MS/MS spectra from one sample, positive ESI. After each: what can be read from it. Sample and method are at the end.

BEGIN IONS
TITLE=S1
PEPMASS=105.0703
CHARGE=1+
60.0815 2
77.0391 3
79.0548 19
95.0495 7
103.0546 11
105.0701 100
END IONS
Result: The ion is C8H9+. Estimated probability 1.00. It comes off at 1.9 min.
Peak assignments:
  105.0701 = C8H9+ (precursor)
  79.0548 = C6H7+ loss of C2H2
  77.0391 = C6H5+ loss of C2H4

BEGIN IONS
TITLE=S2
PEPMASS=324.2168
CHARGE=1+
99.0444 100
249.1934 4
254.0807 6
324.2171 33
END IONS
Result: The ion is C18H30NO4+. Estimated probability 0.99. It comes off at 1.9 min.
Peak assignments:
  324.2171 = C18H30NO4+ (precursor)
  99.0444 = C5H7O2+

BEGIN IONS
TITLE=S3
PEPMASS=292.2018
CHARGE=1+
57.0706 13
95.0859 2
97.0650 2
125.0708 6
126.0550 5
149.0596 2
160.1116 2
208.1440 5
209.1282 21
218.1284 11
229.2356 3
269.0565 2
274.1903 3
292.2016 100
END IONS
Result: Likely formula C16H25N3O2 ([M+H]+, ion C16H26N3O2+). Class: Organonitrogen compounds. Estimated probability 0.94. It comes off at 1.9 min.
Peak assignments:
  292.2016 = C16H26N3O2+ (precursor)
  218.1284 = C12H16N3O+ loss of C4H10O
  209.1282 = C11H17N2O2+ loss of C5H9N
  208.1440 = C11H18N3O+ loss of C5H8O
  160.1116 = C11H14N+ loss of C5H12N2O2
  149.0596 = C9H9O2+ loss of C7H17N3
  126.0550 = C6H8NO2+ loss of C10H18N2
  125.0708 = C6H9N2O+ loss of C10H17NO
  97.0650 = C6H9O+ loss of C10H17N3O
  95.0859 = C7H11+ loss of C9H15N3O2
  57.0706 = C4H9+
Chance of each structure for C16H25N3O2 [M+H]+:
  Cc1cnc(NC(=O)C(C)(C)C)cc1NC(=O)C(C)(C)C (in silico), p=9%
  Cc1cc(NC(=O)C(C)(C)C)ncc1NC(=O)C(C)(C)C, p=3%
  other, p=88%

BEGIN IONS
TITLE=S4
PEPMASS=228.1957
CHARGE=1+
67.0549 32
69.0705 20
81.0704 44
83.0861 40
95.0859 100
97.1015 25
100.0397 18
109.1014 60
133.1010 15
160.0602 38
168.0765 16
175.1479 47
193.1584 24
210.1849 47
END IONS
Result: The ion is C13H26NO2+. Class: Fatty Acyls. Estimated probability 1.00. It comes off at 1.9 min.
Peak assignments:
  210.1849 = C13H24NO+ loss of H2O
  193.1584 = C13H21O+ loss of H2O + NH3
  175.1479 = C13H19+ loss of 2 H2O + NH3
  133.1010 = C10H13+ loss of C3H13NO2
  109.1014 = C8H13+ loss of C5H13NO2
  100.0397 = C4H6NO2+ loss of C9H20
  97.1015 = C7H13+ loss of C6H13NO2
  95.0859 = C7H11+ loss of C6H15NO2
  83.0861 = C6H11+ loss of C7H15NO2
  81.0704 = C6H9+ loss of C7H17NO2
  69.0705 = C5H9+ loss of C8H17NO2
  67.0549 = C5H7+ loss of C8H19NO2

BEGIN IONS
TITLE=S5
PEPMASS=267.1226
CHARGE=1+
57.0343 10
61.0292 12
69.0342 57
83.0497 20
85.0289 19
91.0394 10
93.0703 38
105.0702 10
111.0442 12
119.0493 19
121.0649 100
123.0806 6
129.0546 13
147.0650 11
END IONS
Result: The ion is C14H19O5+. Estimated probability 1.00. It comes off at 1.9 min.
Peak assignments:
  147.0650 = C6H11O4+ loss of C8H8O
  129.0546 = C6H9O3+ loss of C8H10O2
  123.0806 = C8H11O+ loss of C6H8O4
  121.0649 = C8H9O+ loss of C6H10O4
  119.0493 = C8H7O+ loss of C6H12O4
  111.0442 = C6H7O2+ loss of C8H12O3
  105.0702 = C8H9+ loss of C6H10O5
  93.0703 = C7H9+ loss of C7H10O5
  91.0394 = C3H7O3+ loss of C11H12O2
  85.0289 = C4H5O2+ loss of C10H14O3
  83.0497 = C5H7O+ loss of C9H12O4
  69.0342 = C4H5O+ loss of C10H14O4
  61.0292 = C2H5O2+
  57.0343 = C3H5O+
Chance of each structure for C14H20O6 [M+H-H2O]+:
  Cc1ccc(C2OC(CO)C(O)C(C(O)CO)O2)cc1, p=6%
  Cc1ccc(C2OCC(O)C(C(O)C(O)CO)O2)cc1, p=6%
  other, p=88%

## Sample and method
Sample origin: Homo sapiens
MS platform: Q-Exactive MS
Study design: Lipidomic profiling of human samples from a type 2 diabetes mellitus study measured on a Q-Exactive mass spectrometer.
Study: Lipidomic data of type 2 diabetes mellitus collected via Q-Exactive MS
Keywords: metabolomics
